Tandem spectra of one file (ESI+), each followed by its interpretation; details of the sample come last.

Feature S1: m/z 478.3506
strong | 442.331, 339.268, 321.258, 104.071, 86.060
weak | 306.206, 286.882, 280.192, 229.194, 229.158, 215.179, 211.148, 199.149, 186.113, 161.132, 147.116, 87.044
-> Fragments: 442.331 C28H44NO3+, 186.113 C9H16NO3+, 104.071 C4H10NO2+, 86.060 C4H8NO+. C28H48NO5+; most likely C28H47NO5 as [M+H]+. No structure assigned. RT 355 s.
Ranked candidates for C28H47NO5 [M+H]+: CC(CCC(=O)NCCCC(=O)O)C1CCC2C3CCC4CC(O)CCC4(C)C3CC(O)C12C (in silico) (0.12); other (0.88)

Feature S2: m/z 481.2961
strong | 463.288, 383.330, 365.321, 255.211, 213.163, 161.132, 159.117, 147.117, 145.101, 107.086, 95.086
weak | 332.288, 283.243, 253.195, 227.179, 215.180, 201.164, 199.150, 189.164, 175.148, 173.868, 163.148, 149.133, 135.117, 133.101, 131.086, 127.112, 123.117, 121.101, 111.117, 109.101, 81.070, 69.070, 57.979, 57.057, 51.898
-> Fragment formulas: 463.288 C27H43O4S+, 383.330 C27H43O+, 147.117 C11H15+. C27H45O5S+; most likely C27H48O7S as [M+H-2H2O]+. No structure assigned. RT 369 s.
Ranked candidates for C27H48O7S [M+H-2H2O]+: CC(CCCC(C)C1CCC2C3C(O)CC4CC(O)CCC4(C)C3CC(O)C12C)COS(=O)(=O)O (in silico) (0.10); other (0.90)

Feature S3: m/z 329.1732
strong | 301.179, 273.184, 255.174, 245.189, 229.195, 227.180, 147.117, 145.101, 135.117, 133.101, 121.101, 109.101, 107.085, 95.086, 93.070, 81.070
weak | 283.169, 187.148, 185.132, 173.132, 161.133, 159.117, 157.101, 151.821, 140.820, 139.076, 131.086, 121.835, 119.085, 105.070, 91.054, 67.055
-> Composition C20H25O4+; not identified further. RT 301 s.

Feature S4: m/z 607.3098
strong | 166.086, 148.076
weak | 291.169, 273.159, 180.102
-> Main product ions: 291.169 C16H23N2O3+, 273.159 C16H21N2O2+, 180.102 C10H14NO2+, 166.086 C9H12NO2+, 148.076 C9H10NO+. Composition C33H43N4O7+; not identified further. RT 296 s.

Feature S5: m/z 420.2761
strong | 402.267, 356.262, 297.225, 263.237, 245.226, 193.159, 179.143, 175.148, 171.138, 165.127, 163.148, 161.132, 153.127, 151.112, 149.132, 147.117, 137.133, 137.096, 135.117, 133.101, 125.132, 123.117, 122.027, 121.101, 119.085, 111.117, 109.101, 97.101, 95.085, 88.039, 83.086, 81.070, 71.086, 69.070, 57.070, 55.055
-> C21H42NO5S+; most likely C21H41NO5S as [M+H]+. No structure assigned. RT 318 s.

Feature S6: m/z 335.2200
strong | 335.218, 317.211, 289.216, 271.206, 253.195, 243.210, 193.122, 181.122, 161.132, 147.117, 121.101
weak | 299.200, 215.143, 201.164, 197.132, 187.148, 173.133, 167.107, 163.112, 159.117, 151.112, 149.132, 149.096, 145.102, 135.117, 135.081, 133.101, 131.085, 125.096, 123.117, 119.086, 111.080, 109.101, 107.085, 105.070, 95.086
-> Main product ions: 317.211 C20H29O3+, 289.216 C19H29O2+, 271.206 C19H27O+, 253.195 C19H25+, 193.122 C12H17O2+, 147.117 C11H15+. Level 3: C20H30O4 | [M+H]+ | OC(=O)C1(C)CCCC2(C)C(=O)C3(CCC12)CC(C)(C=C)CC3O or isomer. RT 360 s.

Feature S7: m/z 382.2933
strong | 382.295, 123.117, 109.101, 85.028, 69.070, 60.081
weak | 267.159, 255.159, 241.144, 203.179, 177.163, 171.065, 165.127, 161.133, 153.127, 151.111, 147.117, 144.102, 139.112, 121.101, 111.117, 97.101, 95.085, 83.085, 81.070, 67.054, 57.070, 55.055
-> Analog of CAR 18:2; mass difference -42.0470, -C3H6. 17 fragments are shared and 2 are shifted. Ion C22H40NO4+, neutral C22H39NO4. Likely change: C3H6 fewer (shorter chain). Treat the relationship as a lead only. RT 339 s.

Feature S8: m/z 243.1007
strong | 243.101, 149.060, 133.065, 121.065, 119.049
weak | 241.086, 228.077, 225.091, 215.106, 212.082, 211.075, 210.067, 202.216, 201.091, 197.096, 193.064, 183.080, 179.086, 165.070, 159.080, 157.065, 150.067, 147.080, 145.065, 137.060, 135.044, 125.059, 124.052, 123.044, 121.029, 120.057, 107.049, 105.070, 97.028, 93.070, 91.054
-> Fragment formulas: 149.060 C9H9O2+, 133.065 C9H9O+, 119.049 C8H7O+. Composition C15H15O3+; not identified further. Class: Stilbenes. RT 301 s.

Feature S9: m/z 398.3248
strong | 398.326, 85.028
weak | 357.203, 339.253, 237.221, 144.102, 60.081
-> Main product ions: 85.028 C4H5O2+, 60.081 C3H10N+. Composition C23H44NO4+; not identified further. RT 381 s.

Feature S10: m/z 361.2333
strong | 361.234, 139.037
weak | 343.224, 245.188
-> C20H34NaO4+; most likely C20H34O4 as [M+Na]+. No structure assigned. RT 359 s.

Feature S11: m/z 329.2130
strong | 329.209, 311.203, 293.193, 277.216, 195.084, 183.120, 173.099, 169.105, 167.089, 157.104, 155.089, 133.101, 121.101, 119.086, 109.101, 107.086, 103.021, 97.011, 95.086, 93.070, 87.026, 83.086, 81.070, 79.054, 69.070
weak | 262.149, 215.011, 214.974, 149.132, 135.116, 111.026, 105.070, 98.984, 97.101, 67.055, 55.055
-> Composition C18H33O3S+; not identified further. RT 391 s.

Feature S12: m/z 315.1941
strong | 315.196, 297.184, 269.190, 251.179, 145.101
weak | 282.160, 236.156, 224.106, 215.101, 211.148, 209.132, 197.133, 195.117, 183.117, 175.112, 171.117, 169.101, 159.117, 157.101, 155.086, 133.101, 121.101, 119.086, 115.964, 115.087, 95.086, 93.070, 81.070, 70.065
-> Composition C20H27O3+; not identified further. RT 302 s.

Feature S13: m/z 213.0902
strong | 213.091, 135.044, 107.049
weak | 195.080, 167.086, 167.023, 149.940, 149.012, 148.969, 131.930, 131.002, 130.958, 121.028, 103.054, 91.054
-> Composition C14H13O2+; not identified further. RT 316 s.

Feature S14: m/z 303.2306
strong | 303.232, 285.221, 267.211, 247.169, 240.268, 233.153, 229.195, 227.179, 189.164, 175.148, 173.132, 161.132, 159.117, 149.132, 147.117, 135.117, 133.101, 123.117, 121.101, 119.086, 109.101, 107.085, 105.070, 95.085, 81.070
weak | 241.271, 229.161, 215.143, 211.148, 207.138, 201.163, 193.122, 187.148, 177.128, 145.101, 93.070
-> Composition C20H31O2+; not identified further. RT 360 s.

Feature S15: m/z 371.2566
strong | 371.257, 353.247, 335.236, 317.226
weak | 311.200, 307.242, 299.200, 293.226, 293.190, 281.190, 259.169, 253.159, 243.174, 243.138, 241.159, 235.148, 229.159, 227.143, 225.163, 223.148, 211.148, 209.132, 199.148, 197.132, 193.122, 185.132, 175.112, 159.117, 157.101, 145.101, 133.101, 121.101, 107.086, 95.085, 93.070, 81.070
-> Level 3: related to the [M+H-H2O]+ ion of Deoxycholic acid, CC(CCC(=O)O)C1CCC2C3CCC4CC(O)CCC4(C)C3CC(O)C12C, with -H4 (-4.0313 Da). (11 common, 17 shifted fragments) That gives C24H35O3+. Treat the relationship as a lead only. RT 314 s.

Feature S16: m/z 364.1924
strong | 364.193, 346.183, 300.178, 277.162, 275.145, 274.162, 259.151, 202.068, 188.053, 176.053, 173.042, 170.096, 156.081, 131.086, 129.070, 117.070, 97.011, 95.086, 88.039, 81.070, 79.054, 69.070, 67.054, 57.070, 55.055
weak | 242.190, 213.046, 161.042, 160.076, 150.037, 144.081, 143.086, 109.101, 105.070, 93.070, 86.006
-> Best ion formula, uncertain: C20H30NO3S+. RT 315 s.

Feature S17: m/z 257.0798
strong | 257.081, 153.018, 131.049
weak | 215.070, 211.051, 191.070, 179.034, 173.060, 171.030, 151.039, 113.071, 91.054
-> [M+H]+ of Pinocembrin (C15H12O4); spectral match. O=C1CC(c2ccccc2)Oc2cc(O)cc(O)c21. RT 342 s.

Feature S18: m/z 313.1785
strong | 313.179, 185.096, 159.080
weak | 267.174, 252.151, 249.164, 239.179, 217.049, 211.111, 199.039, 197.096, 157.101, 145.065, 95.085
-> Composition C20H25O3+; not identified further. Class: Prenol lipids. RT 317 s.

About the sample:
Species: Nasua nasua
Instrument: Q Exactive
This injection: extract: 50% methanol; material: feces; method: LC-MS/MS, Q Exactive, DDA
Study: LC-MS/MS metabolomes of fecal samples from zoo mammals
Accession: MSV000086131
